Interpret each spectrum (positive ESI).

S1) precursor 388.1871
86.095 37 C5H12N+
98.058 15
110.074 13
116.070 100 C5H10NO2+
120.078 28
126.055 46 C6H8NO2+
129.100 9
130.066 9
147.116 10 C11H15+
159.092 21
170.060 11 C11H8NO+
180.102 21
181.103 16
183.115 10
187.088 12
201.124 14 C9H17N2O3+
242.155 9
245.130 65
246.128 10 C18H16N+
258.123 28 C14H16N3O2+
273.122 35 C15H17N2O3+
304.171 25
337.210 9
370.173 12
372.199 10
384.211 9
386.227 11
388.189 23 C20H26N3O5+ precursor
Annotation: Likely formula C20H25N3O5 ([M+H]+, ion C20H26N3O5+). It comes off at 3.3 min.
Structure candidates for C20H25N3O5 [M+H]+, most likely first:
  O=CN1CCCC1C(=O)NC(Cc1ccccc1)C(=O)N1CCCC1C(=O)O (in silico): 0.14
  not listed: 0.86

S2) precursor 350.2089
84.080 6 C5H10N+
86.095 35 C5H12N+
87.057 4
110.069 6
116.070 7 C5H10NO2+
120.080 100 C8H10N+
129.101 7
130.062 4
132.100 7
136.075 14 C8H10NO+
143.116 7
146.060 8 C9H8NO+
147.113 4 C6H15N2O2+
159.093 5
175.114 4
187.111 7 C13H15O+
188.071 29 C11H10NO2+
191.118 49 C11H15N2O+
192.121 5
205.098 29
212.149 4
219.113 51
220.112 5 C16H14N+
261.162 7
279.164 13
331.232 4
348.198 6
350.207 14 C18H28N3O4+ precursor
Annotation: Likely formula C18H27N3O4 ([M+H]+, ion C18H28N3O4+). It comes off at 3.0 min.
Structure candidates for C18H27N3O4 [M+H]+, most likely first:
  Ala-Phe-Leu, CC(C)CC(NC(=O)C(Cc1ccccc1)NC(=O)C(C)N)C(=O)O: 0.39
  Phe-Ala-Leu, CC(C)CC(NC(=O)C(C)NC(=O)C(N)Cc1ccccc1)C(=O)O: 0.11
  Ala-Phe-Ile, CCC(C)C(NC(=O)C(Cc1ccccc1)NC(=O)C(C)N)C(=O)O: 0.06
  Phe-Ala-Ile, CCC(C)C(NC(=O)C(C)NC(=O)C(N)Cc1ccccc1)C(=O)O: 0.05
  Phe-Leu-Ala, CC(C)CC(NC(=O)C(N)Cc1ccccc1)C(=O)NC(C)C(=O)O: 0.04
  not listed: 0.35

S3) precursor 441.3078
86.094 31
110.070 5
116.070 5 C5H10NO2+
120.076 9 C3H10N3O2+
129.101 7 C6H13N2O+
132.104 5
136.076 7 C8H10NO+
147.116 5 C11H15+
157.135 6
159.091 6 C10H11N2+
183.150 5
197.130 5
199.181 11 C11H23N2O+
211.144 12 C11H19N2O2+
213.158 5 C11H21N2O2+
215.140 100 C13H17N3+•
216.142 7
227.178 8 C17H23+
229.155 21 C11H21N2O3+
230.157 7
261.155 5 C10H21N4O4+
326.210 11 C21H28NO2+
328.225 4
438.737 4
439.249 7
439.292 20
439.758 5
441.308 14 C22H41N4O5+ precursor
Annotation: Likely formula C22H40N4O5 ([M+H]+, ion C22H41N4O5+). It comes off at 3.0 min.

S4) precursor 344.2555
86.095 43
87.097 3
110.071 4
120.079 5
132.098 6
160.135 8
183.149 14 C10H19N2O+
185.165 48 C10H21N2O+
186.168 5
199.183 6
211.145 19
213.160 100 C11H21N2O2+
214.163 10
215.138 4 C10H19N2O3+
227.175 11 C12H23N2O2+
229.155 49 C11H21N2O3+
230.159 11
231.171 14 C14H21N3+•
232.175 4
245.187 7
342.194 5
342.239 86
344.256 35 C17H34N3O4+ precursor
Annotation: Likely formula C17H33N3O4 ([M+H]+, ion C17H34N3O4+). It comes off at 2.9 min.

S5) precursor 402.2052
86.095 21
112.075 30 C6H10NO+
116.070 32 C5H10NO2+
120.081 15 C8H10N+
128.071 6 C6H10NO2+
129.102 5 C6H13N2O+
132.102 8 C6H14NO2+
136.078 6
140.070 100 C7H10NO2+
141.072 10
147.113 5 C6H15N2O2+
173.128 7 C8H17N2O2+
180.100 7
186.124 5 C8H16N3O2+
241.158 7 C17H21O+
259.146 14
279.142 5
287.139 61 C16H19N2O3+
288.141 15
305.186 6 C17H25N2O3+ (loss of C4H3NO2)
306.158 5 C19H20N3O+ (loss of C2H8O4)
306.188 7
340.705 6
376.238 8
391.226 5
399.741 7
400.246 8
402.211 20
Annotation: Likely formula C21H27N3O5 ([M+H]+, ion C21H28N3O5+). Class: Polypeptides. It comes off at 3.4 min.
Structure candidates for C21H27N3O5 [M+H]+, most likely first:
  CC(=O)N1CCCC1C(=O)NC(Cc1ccccc1)C(=O)N1CCCC1C(=O)O (in silico): 0.23
  not listed: 0.77

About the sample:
Sample origin: Mus musculus
Mass spectrometer: maXis
Preparation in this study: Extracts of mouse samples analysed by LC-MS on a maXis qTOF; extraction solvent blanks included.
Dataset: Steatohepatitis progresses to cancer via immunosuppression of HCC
